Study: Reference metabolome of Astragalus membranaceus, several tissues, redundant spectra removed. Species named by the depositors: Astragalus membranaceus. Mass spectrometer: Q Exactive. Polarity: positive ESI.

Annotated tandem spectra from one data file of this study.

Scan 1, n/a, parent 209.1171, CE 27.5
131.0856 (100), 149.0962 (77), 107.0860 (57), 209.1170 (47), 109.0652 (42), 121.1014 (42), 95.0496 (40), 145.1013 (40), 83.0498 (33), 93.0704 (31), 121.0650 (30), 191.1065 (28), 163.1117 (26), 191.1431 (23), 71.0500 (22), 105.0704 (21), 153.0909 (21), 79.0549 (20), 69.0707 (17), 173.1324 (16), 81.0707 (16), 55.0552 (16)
Composition C12H17O3+; not identified further. Estimated probability 0.99.
Peak assignments: 209.1170 precursor; 191.1065 C12H15O2+ (H2O lost); 163.1117 C11H15O+ (CH2O2 lost); 153.0909 C9H13O2+ (C3H4O lost); 149.0962 C10H13O+ (C2H4O2 lost); 145.1013 C11H13+ (CH2O2 + H2O lost); 131.0856 C10H11+ (C2H6O3 lost); 121.1014 C9H13+ (C3H4O3 lost); 121.0650 C8H9O+ (C4H8O2 lost); 109.0652 C7H9O+; 107.0860 C8H11+; 105.0704 C8H9+; 95.0496 C6H7O+; 93.0704 C7H9+; 83.0498 C5H7O+; 81.0707 C6H9+; 79.0549 C6H7+; 71.0500 C4H7O+; 69.0707 C5H9+; 55.0552 C4H7+

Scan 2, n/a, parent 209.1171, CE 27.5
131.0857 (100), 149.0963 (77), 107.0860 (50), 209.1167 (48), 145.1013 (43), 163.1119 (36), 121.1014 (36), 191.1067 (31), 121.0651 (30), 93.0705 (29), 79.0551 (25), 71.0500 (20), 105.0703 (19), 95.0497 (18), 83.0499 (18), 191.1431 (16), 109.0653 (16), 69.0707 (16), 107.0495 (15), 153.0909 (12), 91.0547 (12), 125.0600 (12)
Composition C12H17O3+; not identified further. Estimated probability 1.00.
Peak assignments: 209.1167 precursor; 191.1067 C12H15O2+ (H2O lost); 163.1119 C11H15O+ (CH2O2 lost); 153.0909 C9H13O2+ (C3H4O lost); 149.0963 C10H13O+ (C2H4O2 lost); 145.1013 C11H13+ (CH2O2 + H2O lost); 131.0857 C10H11+ (C2H6O3 lost); 125.0600 C7H9O2+ (C5H8O lost); 121.1014 C9H13+ (C3H4O3 lost); 121.0651 C8H9O+ (C4H8O2 lost); 109.0653 C7H9O+; 107.0860 C8H11+; 107.0495 C7H7O+; 105.0703 C8H9+; 95.0497 C6H7O+; 93.0705 C7H9+; 91.0547 C7H7+; 83.0499 C5H7O+; 79.0551 C6H7+; 71.0500 C4H7O+; 69.0707 C5H9+

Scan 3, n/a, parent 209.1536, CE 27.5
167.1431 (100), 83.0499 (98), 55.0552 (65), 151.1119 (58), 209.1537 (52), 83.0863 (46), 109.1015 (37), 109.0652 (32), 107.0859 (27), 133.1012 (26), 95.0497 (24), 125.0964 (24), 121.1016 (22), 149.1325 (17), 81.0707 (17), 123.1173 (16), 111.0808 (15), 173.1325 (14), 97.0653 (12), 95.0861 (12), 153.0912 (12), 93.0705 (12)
Composition C13H21O2+; not identified further. Estimated probability 1.00.
Peak assignments: 209.1537 precursor; 173.1325 C13H17+ (2 H2O lost); 167.1431 C11H19O+ (C2H2O lost); 153.0912 C9H13O2+ (C4H8 lost); 151.1119 C10H15O+ (C3H6O lost); 149.1325 C11H17+ (C2H4O2 lost); 133.1012 C10H13+ (C3H8O2 lost); 125.0964 C8H13O+ (C5H8O lost); 123.1173 C9H15+ (C4H6O2 lost); 121.1016 C9H13+ (C4H8O2 lost); 111.0808 C7H11O+ (C6H10O lost); 109.1015 C8H13+; 109.0652 C7H9O+; 107.0859 C8H11+; 97.0653 C6H9O+; 95.0861 C7H11+; 95.0497 C6H7O+; 93.0705 C7H9+; 83.0863 C6H11+; 83.0499 C5H7O+; 81.0707 C6H9+; 55.0552 C4H7+

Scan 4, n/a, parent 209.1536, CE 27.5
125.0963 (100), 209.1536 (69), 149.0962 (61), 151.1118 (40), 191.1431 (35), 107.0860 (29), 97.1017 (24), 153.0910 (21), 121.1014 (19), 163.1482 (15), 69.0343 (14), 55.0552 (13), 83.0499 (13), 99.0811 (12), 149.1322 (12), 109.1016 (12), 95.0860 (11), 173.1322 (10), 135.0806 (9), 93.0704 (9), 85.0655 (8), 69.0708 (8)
Composition C13H21O2+; not identified further. Estimated probability 1.00.
Peak assignments: 209.1536 precursor; 191.1431 C13H19O+ (H2O lost); 173.1322 C13H17+ (2 H2O lost); 163.1482 C12H19+ (CH2O2 lost); 153.0910 C9H13O2+ (C4H8 lost); 151.1118 C10H15O+ (C3H6O lost); 149.1322 C11H17+ (C2H4O2 lost); 149.0962 C10H13O+ (C3H8O lost); 135.0806 C9H11O+ (C4H10O lost); 125.0963 C8H13O+ (C5H8O lost); 121.1014 C9H13+ (C4H8O2 lost); 109.1016 C8H13+; 107.0860 C8H11+; 99.0811 C6H11O+; 97.1017 C7H13+; 95.0860 C7H11+; 93.0704 C7H9+; 85.0655 C5H9O+; 83.0499 C5H7O+; 69.0708 C5H9+; 69.0343 C4H5O+; 55.0552 C4H7+

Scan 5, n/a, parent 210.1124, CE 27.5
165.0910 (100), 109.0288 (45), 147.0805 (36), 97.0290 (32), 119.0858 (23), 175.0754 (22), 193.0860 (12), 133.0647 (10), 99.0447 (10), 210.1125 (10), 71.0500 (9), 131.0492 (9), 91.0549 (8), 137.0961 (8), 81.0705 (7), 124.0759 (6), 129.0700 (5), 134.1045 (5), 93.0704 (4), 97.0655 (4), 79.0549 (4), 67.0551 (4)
Composition C11H16NO3+; not identified further. Estimated probability 0.99.
Peak assignments: 210.1125 precursor; 193.0860 C11H13O3+ (NH3 lost); 175.0754 C11H11O2+ (H2O + NH3 lost); 165.0910 C10H13O2+ (CH3NO lost); 147.0805 C10H11O+ (CH5NO2 lost); 137.0961 C9H13O+ (C2H3NO2 lost); 133.0647 C9H9O+ (C2H7NO2 lost); 131.0492 C9H7O+ (C2H9NO2 lost); 129.0700 C10H9+ (CH7NO3 lost); 124.0759 C7H10NO+ (C4H6O2 lost); 119.0858 C9H11+ (C2H5NO3 lost); 109.0288 C6H5O2+; 99.0447 C5H7O2+; 97.0655 C6H9O+; 97.0290 C5H5O2+; 93.0704 C7H9+; 91.0549 C7H7+; 81.0705 C6H9+; 71.0500 C4H7O+
